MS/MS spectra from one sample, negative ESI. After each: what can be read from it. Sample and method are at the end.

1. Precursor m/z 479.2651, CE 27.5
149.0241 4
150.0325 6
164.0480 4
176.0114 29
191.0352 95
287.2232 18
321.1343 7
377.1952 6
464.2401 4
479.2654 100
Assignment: Ion C26H39O8-, likely [M-H]- of C26H40O8; structure open.
Assigned peaks: 479.2654 C26H39O8- precursor; 321.1343 C17H21O6-; 287.2232 C16H31O4-; 191.0352 C10H7O4-; 149.0241 C8H5O3-

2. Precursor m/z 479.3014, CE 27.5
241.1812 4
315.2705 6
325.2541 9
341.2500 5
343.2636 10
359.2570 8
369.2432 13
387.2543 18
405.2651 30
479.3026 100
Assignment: Ion formula C27H43O7-; adduct and structure open. Likely class: Steroids and steroid derivatives.
Assigned peaks: 479.3026 C27H43O7- precursor; 405.2651 C24H37O5-; 387.2543 C24H35O4-; 369.2432 C24H33O3-; 343.2636 C23H35O2-; 325.2541 C23H33O-; 315.2705 C22H35O-; 241.1812 C14H25O3-

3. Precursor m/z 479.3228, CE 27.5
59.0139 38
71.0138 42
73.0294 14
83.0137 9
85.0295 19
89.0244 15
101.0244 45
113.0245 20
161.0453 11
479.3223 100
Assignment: Ion formula C24H47O9-; adduct and structure open.
Assigned peaks: 479.3223 C24H47O9- precursor; 161.0453 C6H9O5-; 113.0245 C5H5O3-; 101.0244 C4H5O3-; 89.0244 C3H5O3-; 85.0295 C4H5O2-; 83.0137 C4H3O2-; 73.0294 C3H5O2-; 71.0138 C3H3O2-; 59.0139 C2H3O2-

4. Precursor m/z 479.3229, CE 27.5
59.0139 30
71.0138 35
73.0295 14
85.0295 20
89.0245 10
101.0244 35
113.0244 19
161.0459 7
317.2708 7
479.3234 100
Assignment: Ion formula C24H47O9-; adduct and structure open.
Assigned peaks: 479.3234 C24H47O9- precursor; 317.2708 C18H37O4-; 161.0459 C6H9O5-; 113.0244 C5H5O3-; 101.0244 C4H5O3-; 89.0245 C3H5O3-; 85.0295 C4H5O2-; 73.0295 C3H5O2-; 71.0138 C3H3O2-; 59.0139 C2H3O2-

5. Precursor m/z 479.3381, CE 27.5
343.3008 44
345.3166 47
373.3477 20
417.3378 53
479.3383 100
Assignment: Ion formula C28H47O6-; adduct and structure open.
Assigned peaks: 479.3383 C28H47O6- precursor; 417.3378 C27H45O3-; 373.3477 C26H45O-; 345.3166 C24H41O-; 343.3008 C24H39O-

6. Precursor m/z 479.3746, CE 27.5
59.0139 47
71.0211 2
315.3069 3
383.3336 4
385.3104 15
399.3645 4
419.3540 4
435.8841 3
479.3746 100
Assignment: Ion formula C29H51O5-; adduct and structure open.
Assigned peaks: 479.3746 C29H51O5- precursor; 419.3540 C27H47O3-; 399.3645 C28H47O-; 385.3104 C26H41O2-; 315.3069 C23H39-; 59.0139 C2H3O2-

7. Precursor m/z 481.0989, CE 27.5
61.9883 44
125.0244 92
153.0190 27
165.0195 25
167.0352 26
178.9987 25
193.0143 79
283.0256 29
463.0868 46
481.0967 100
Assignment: Ion formula C21H21O13-; adduct and structure open. Likely class: Flavonoids.
Assigned peaks: 481.0967 C21H21O13- precursor; 193.0143 C9H5O5-; 167.0352 C8H7O4-; 165.0195 C8H5O4-; 153.0190 C7H5O4-; 125.0244 C6H5O3-

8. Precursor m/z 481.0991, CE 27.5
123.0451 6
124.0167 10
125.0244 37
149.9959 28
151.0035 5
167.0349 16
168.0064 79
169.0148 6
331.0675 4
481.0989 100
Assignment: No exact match. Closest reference: a known compound, COc1cc(C(=O)O)ccc1OC1OC(COC(=O)c2ccc(O)c(O)c2)C(O)C(O)C1O ([M-H]- 465.1038), shifted by +15.9949 (+O). Ion C21H21O13-, neutral C21H22O13. The link is tentative. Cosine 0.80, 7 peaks.
Assigned peaks: 481.0989 C21H21O13- precursor; 169.0148 C7H5O5-; 168.0064 C7H4O5-•; 167.0349 C8H7O4-; 125.0244 C6H5O3-; 124.0167 C6H4O3-•; 123.0451 C7H7O2-

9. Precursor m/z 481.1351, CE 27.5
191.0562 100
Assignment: Ion formula C22H25O12-; adduct and structure open.
Assigned peaks: 191.0562 C7H11O6-

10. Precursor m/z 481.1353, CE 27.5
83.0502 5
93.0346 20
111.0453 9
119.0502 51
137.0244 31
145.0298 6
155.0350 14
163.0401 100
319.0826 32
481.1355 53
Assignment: Ion C22H25O12-, likely [M-H]- of C22H26O12; structure open.
Assigned peaks: 481.1355 C22H25O12- precursor; 319.0826 C16H15O7-; 163.0401 C9H7O3-; 155.0350 C7H7O4-; 145.0298 C9H5O2-; 137.0244 C7H5O3-; 119.0502 C8H7O-; 111.0453 C6H7O2-; 93.0346 C6H5O-; 83.0502 C5H7O-

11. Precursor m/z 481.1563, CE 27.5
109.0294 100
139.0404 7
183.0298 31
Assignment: Formula only (level 4): ion C19H29O14-; adduct uncertain.
Assigned peaks: 183.0298 C8H7O5-; 139.0404 C7H7O3-; 109.0294 C6H5O2-

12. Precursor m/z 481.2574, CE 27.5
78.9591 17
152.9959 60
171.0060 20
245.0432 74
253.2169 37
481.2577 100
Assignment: Lipid: LPG 16:1 (C22H43O9P, [M-H]-).
Assigned peaks: 481.2577 C22H42O9P- precursor; 253.2169 C16H29O2-; 245.0432 C6H14O8P-; 171.0060 C3H8O6P-; 152.9959 C3H6O5P-; 78.9591 O3P-

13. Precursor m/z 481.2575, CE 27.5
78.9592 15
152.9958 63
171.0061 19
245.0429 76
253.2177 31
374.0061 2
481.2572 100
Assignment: Lipid: LPG 16:1 (C22H43O9P, [M-H]-).
Assigned peaks: 481.2572 C22H42O9P- precursor; 253.2177 C16H29O2-; 245.0429 C6H14O8P-; 171.0061 C3H8O6P-; 152.9958 C3H6O5P-; 78.9592 O3P-

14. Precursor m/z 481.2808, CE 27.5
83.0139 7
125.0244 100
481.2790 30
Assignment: Ion C26H41O8-, likely [M-H]- of C26H42O8; structure open.
Assigned peaks: 481.2790 C26H41O8- precursor; 125.0244 C6H5O3-; 83.0139 C4H3O2-

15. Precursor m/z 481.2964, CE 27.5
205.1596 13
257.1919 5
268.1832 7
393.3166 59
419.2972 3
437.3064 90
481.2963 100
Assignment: Ion C30H41O5-, likely [M-H]- of C30H42O5; structure open.
Assigned peaks: 481.2963 C30H41O5- precursor; 437.3064 C29H41O3-; 393.3166 C28H41O-; 257.1919 C18H25O-; 205.1596 C14H21O-

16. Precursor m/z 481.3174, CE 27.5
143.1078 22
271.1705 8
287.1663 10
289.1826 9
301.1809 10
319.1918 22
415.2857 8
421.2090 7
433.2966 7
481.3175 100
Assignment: Ion formula C27H45O7-; adduct and structure open. Likely class: Steroids and steroid derivatives.
Chance of each structure for C27H46O7 [M-H]-: 10% CC(C)CCC(O)C(C)(O)C1CCC2(O)C3CC(=O)C4CC(O)C(O)CC4(C)C3C(O)CC12C; 90% something else
Assigned peaks: 481.3175 C27H45O7- precursor; 433.2966 C26H41O5-; 415.2857 C26H39O4-; 319.1918 C19H27O4-; 143.1078 C8H15O2-

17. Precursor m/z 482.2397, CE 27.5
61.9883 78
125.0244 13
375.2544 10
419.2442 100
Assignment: The ion is best explained as C24H36NO9-.
Assigned peaks: 375.2544 C23H35O4-; 125.0244 C6H5O3-

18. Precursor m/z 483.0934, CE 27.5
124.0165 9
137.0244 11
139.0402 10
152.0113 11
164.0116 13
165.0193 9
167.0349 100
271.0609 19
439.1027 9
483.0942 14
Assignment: Ion C24H19O11-, likely [M-H]- of C24H20O11; structure open.
Assigned peaks: 483.0942 C24H19O11- precursor; 439.1027 C23H19O9-; 271.0609 C15H11O5-; 167.0349 C8H7O4-; 165.0193 C8H5O4-; 152.0113 C7H4O4-•; 139.0402 C7H7O3-; 137.0244 C7H5O3-

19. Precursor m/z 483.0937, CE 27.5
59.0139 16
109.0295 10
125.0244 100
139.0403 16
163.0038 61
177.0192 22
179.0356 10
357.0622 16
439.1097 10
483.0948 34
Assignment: Ion C24H19O11-, likely [M-H]- of C24H20O11; structure open. Likely class: Flavonoids.
Chance of each structure for C24H20O11 [M-H]-: 15% O=C1CC(c2cc(O)c(O)c(O)c2)c2c(cc(O)c3c2OC(c2cc(O)c(O)c(O)c2)C(O)C3)O1; 5% O=C(C=Cc1cc(O)c(O)c(O)c1)OC1Cc2c(O)cc(O)cc2OC1c1cc(O)c(O)c(O)c1; 80% something else
Assigned peaks: 483.0948 C24H19O11- precursor; 357.0622 C18H13O8-; 179.0356 C9H7O4-; 177.0192 C9H5O4-; 139.0403 C7H7O3-; 125.0244 C6H5O3-; 109.0295 C6H5O2-; 59.0139 C2H3O2-

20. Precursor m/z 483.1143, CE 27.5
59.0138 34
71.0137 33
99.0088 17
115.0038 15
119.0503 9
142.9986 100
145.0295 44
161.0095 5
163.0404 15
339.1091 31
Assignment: Ion formula C21H23O13-; adduct and structure open.
Assigned peaks: 339.1091 C16H19O8-; 163.0404 C9H7O3-; 161.0095 C5H5O6-; 145.0295 C9H5O2-; 142.9986 C5H3O5-; 119.0503 C8H7O-; 115.0038 C4H3O4-; 99.0088 C4H3O3-; 71.0137 C3H3O2-; 59.0138 C2H3O2-

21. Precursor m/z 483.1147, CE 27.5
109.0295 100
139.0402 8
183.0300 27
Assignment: Ion C21H23O13-, likely [M-H]- of C21H24O13; structure open.
Assigned peaks: 183.0300 C8H7O5-; 139.0402 C7H7O3-; 109.0295 C6H5O2-

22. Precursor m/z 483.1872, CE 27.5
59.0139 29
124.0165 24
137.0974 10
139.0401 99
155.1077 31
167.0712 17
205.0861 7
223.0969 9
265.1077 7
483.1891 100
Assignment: Ion C23H31O11-, likely [M-H]- of C23H32O11; structure open.
Assigned peaks: 483.1891 C23H31O11- precursor; 265.1077 C14H17O5-; 223.0969 C12H15O4-; 167.0712 C9H11O3-; 155.1077 C9H15O2-; 139.0401 C7H7O3-; 137.0974 C9H13O-; 124.0165 C6H4O3-•; 59.0139 C2H3O2-

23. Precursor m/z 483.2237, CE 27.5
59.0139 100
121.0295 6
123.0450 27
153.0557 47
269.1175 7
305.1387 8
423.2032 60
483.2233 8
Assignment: Ion formula C24H35O10-; adduct and structure open. Likely class: Prenol lipids.
Assigned peaks: 483.2233 C24H35O10- precursor; 423.2032 C22H31O8-; 153.0557 C8H9O3-; 123.0450 C7H7O2-; 121.0295 C7H5O2-; 59.0139 C2H3O2-

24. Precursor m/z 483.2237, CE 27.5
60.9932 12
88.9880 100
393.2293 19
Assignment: Tentative composition C24H35O10-.
Assigned peaks: 393.2293 C22H33O6-; 88.9880 C2HO4-; 60.9932 CHO3-

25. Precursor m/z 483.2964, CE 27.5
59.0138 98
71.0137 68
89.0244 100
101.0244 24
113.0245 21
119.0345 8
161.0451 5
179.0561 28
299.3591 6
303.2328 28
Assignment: Ion formula C26H43O8-; adduct and structure open. Likely class: Prenol lipids.
Assigned peaks: 303.2328 C20H31O2-; 179.0561 C6H11O6-; 161.0451 C6H9O5-; 119.0345 C4H7O4-; 113.0245 C5H5O3-; 101.0244 C4H5O3-; 89.0244 C3H5O3-; 71.0137 C3H3O2-; 59.0138 C2H3O2-

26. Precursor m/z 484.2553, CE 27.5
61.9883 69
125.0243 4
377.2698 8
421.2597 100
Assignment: Level 4: C24H38NO9-.
Assigned peaks: 377.2698 C23H37O4-; 125.0243 C6H5O3-

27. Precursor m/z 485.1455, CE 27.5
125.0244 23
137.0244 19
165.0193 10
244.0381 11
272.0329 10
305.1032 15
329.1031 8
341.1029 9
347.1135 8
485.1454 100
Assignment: Ion C25H25O10-, likely [M-H]- of C25H26O10; structure open.
Assigned peaks: 485.1454 C25H25O10- precursor; 347.1135 C18H19O7-; 341.1029 C19H17O6-; 329.1031 C18H17O6-; 305.1032 C16H17O6-; 272.0329 C14H8O6-•; 244.0381 C13H8O5-•; 165.0193 C8H5O4-; 137.0244 C7H5O3-; 125.0244 C6H5O3-

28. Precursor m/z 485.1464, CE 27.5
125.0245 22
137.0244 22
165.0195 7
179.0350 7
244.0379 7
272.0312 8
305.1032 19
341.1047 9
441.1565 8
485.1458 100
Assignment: Ion C25H25O10-, likely [M-H]- of C25H26O10; structure open.
Assigned peaks: 485.1458 C25H25O10- precursor; 441.1565 C24H25O8-; 305.1032 C16H17O6-; 244.0379 C13H8O5-•; 179.0350 C9H7O4-; 165.0195 C8H5O4-; 137.0244 C7H5O3-; 125.0245 C6H5O3-

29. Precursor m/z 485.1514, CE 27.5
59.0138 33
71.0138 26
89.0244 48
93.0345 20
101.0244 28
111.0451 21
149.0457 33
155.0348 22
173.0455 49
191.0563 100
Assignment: Ion formula C18H29O15-; adduct and structure open.
Assigned peaks: 191.0563 C7H11O6-; 173.0455 C7H9O5-; 155.0348 C7H7O4-; 149.0457 C5H9O5-; 111.0451 C6H7O2-; 101.0244 C4H5O3-; 93.0345 C6H5O-; 89.0244 C3H5O3-; 71.0138 C3H3O2-; 59.0138 C2H3O2-

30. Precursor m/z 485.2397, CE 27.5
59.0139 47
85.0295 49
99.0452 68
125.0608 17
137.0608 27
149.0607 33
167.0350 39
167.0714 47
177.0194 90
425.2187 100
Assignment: Ion formula C24H37O10-; adduct and structure open.
Assigned peaks: 425.2187 C22H33O8-; 177.0194 C9H5O4-; 167.0714 C9H11O3-; 167.0350 C8H7O4-; 149.0607 C9H9O2-; 137.0608 C8H9O2-; 125.0608 C7H9O2-; 99.0452 C5H7O2-; 85.0295 C4H5O2-; 59.0139 C2H3O2-

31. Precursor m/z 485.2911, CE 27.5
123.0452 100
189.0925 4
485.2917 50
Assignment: Ion formula C29H41O6-; adduct and structure open. Likely class: Prenol lipids.
Assigned peaks: 485.2917 C29H41O6- precursor; 123.0452 C7H7O2-

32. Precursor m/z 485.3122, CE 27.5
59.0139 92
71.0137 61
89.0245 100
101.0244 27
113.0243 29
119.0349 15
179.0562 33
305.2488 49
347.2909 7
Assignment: Tentative composition C26H45O8-.
Assigned peaks: 305.2488 C20H33O2-; 179.0562 C6H11O6-; 119.0349 C4H7O4-; 113.0243 C5H5O3-; 101.0244 C4H5O3-; 89.0245 C3H5O3-; 71.0137 C3H3O2-; 59.0139 C2H3O2-

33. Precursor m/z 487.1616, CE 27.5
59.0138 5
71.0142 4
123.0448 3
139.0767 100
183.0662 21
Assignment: Tentative composition C25H27O10-.
Assigned peaks: 183.0662 C9H11O4-; 139.0767 C8H11O2-; 71.0142 C3H3O2-; 59.0138 C2H3O2-

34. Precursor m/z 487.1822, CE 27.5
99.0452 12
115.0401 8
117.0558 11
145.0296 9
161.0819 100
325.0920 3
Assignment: Ion formula C22H31O12-; adduct and structure open.
Assigned peaks: 161.0819 C7H13O4-; 145.0296 C9H5O2-; 117.0558 C5H9O3-; 115.0401 C5H7O3-; 99.0452 C5H7O2-

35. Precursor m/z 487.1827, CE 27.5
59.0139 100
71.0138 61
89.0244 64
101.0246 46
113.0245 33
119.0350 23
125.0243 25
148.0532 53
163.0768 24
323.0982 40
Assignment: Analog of 3-[4-(beta-D-Glucopyranosyloxy)-3,5-dimethoxyphenyl]-2-propen-1-yl beta-D-glucopyranoside (COc1cc(C=CCOC2OC(CO)C(O)C(O)C2O)cc(OC)c1OC1OC(CO)C(O)C(O)C1O); mass difference -46.0055, -CH2O2. That gives C22H32O12 ([M-H]-). The scaffold is a hypothesis.
Assigned peaks: 163.0768 C10H11O2-; 148.0532 C9H8O2-•; 125.0243 C6H5O3-; 119.0350 C4H7O4-; 113.0245 C5H5O3-; 101.0246 C4H5O3-; 89.0244 C3H5O3-; 71.0138 C3H3O2-; 59.0139 C2H3O2-

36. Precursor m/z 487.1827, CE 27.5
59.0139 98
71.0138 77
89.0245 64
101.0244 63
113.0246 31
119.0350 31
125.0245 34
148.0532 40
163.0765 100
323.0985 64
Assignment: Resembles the [M-H]- spectrum of 3-[4-(beta-D-Glucopyranosyloxy)-3,5-dimethoxyphenyl]-2-propen-1-yl beta-D-glucopyranoside (COc1cc(C=CCOC2OC(CO)C(O)C(O)C2O)cc(OC)c1OC1OC(CO)C(O)C(O)C1O, m/z 533.1876); the precursor differs by -CH2O2. So [M-H]- of C22H32O12. Treat the relationship as a lead only.
Assigned peaks: 163.0765 C10H11O2-; 148.0532 C9H8O2-•; 125.0245 C6H5O3-; 119.0350 C4H7O4-; 113.0246 C5H5O3-; 101.0244 C4H5O3-; 89.0245 C3H5O3-; 71.0138 C3H3O2-; 59.0139 C2H3O2-

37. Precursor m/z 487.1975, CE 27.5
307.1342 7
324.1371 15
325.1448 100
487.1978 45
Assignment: Ion C26H31O9-, likely [M-H]- of C26H32O9; structure open.
Chance of each structure for C26H32O9 [M-H]-: 13% COc1cc(OC2OC(CO)C(O)C(O)C2O)c2cc1CCC(=O)CCCCc1ccc(O)c-2c1; 3% COc1cc(OC2OC(CO)C(O)C(O)C2O)c2c(O)c(C(C)=O)c3c(c2c1)CCC1CCCC31; 3% CC1(C)Oc2cc3c(cc2CC1O)CC(c1cc(O)cc(OC2OC(CO)C(O)C(O)C2O)c1)C3; 81% something else
Assigned peaks: 487.1978 C26H31O9- precursor; 325.1448 C20H21O4-; 324.1371 C20H20O4-•; 307.1342 C20H19O3-

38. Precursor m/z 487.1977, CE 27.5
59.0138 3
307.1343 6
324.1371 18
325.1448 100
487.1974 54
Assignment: Ion C26H31O9-, likely [M-H]- of C26H32O9; structure open.
Chance of each structure for C26H32O9 [M-H]-: 13% COc1cc(OC2OC(CO)C(O)C(O)C2O)c2cc1CCC(=O)CCCCc1ccc(O)c-2c1; 3% COc1cc(OC2OC(CO)C(O)C(O)C2O)c2c(O)c(C(C)=O)c3c(c2c1)CCC1CCCC31; 3% CC1(C)Oc2cc3c(cc2CC1O)CC(c1cc(O)cc(OC2OC(CO)C(O)C(O)C2O)c1)C3; 81% something else
Assigned peaks: 487.1974 C26H31O9- precursor; 325.1448 C20H21O4-; 324.1371 C20H20O4-•; 307.1343 C20H19O3-

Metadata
Organism listed for the study: Taxus wallichiana var. chinensis
MS platform: Q Exactive
Dataset: Reference metabolome of Taxus wallichiana var. chinensis, several tissues, redundant spectra removed
